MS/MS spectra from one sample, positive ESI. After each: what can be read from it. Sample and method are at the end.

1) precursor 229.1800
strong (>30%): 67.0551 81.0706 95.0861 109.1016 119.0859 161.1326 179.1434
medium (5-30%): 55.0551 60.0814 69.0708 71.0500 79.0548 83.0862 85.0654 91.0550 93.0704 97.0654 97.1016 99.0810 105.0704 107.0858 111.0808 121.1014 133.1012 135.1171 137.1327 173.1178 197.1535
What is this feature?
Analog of FA 18:2;O; mass difference -68.0626, -C5H8. 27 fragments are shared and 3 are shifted. That gives C13H24O3 ([M+H]+). The link is tentative. Collision energy 27.5.
Fragment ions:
55.0551 = C4H7+
67.0551 = C5H7+
69.0708 = C5H9+
71.0500 = C4H7O+
79.0548 = C6H7+
81.0706 = C6H9+
83.0862 = C6H11+
85.0654 = C5H9O+
91.0550 = C7H7+
93.0704 = C7H9+
95.0861 = C7H11+
97.0654 = C6H9O+
97.1016 = C7H13+
99.0810 = C6H11O+
105.0704 = C8H9+
107.0858 = C8H11+
109.1016 = C8H13+
111.0808 = C7H11O+
119.0859 = C9H11+
121.1014 = C9H13+
133.1012 = C10H13+ loss of C3H12O3
135.1171 = C10H15+ loss of C3H10O3
137.1327 = C10H17+ loss of C3H8O3
161.1326 = C12H17+ loss of CH8O3

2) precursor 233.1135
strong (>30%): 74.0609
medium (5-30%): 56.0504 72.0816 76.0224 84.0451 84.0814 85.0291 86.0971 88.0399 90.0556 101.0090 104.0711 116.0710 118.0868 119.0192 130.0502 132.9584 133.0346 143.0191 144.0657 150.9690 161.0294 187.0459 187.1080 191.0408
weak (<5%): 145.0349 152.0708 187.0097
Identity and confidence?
Ion C9H17N2O5+, likely [M+H]+ of C9H16N2O5; structure open. Confidence 0.97. Collision energy 27.5.
Fragment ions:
56.0504 = C3H6N+
72.0816 = C4H10N+
74.0609 = C3H8NO+
84.0451 = C4H6NO+
84.0814 = C5H10N+
85.0291 = C4H5O2+
86.0971 = C5H12N+
88.0399 = C3H6NO2+
90.0556 = C3H8NO2+
104.0711 = C4H10NO2+
116.0710 = C5H10NO2+
118.0868 = C5H12NO2+
130.0502 = C5H8NO3+
144.0657 = C6H10NO3+ loss of C3H7NO2
152.0708 = C8H10NO2+ loss of CH7NO3
187.1080 = C8H15N2O3+ loss of CH2O2

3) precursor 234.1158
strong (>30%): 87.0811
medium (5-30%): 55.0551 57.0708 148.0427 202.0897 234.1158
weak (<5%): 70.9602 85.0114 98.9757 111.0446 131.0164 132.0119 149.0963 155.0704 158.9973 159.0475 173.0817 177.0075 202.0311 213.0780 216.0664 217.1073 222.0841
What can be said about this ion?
Ion C10H20NO3S+, likely [M+H]+ of C10H19NO3S; structure open. Likely class: Carboxylic acids and derivatives. Confidence 0.96. Collision energy 27.5.
Fragment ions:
55.0551 = C4H7+
57.0708 = C4H9+
87.0811 = C5H11O+
148.0427 = C5H10NO2S+ loss of C5H10O
202.0897 = C9H16NO2S+ loss of CH4O
234.1158 = C10H20NO3S+ precursor

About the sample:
Source given for the study: Pleuropterus multiflorus
MS platform: Q Exactive
Study: Reference metabolome of Pleuropterus multiflorus, several tissues, redundant spectra removed
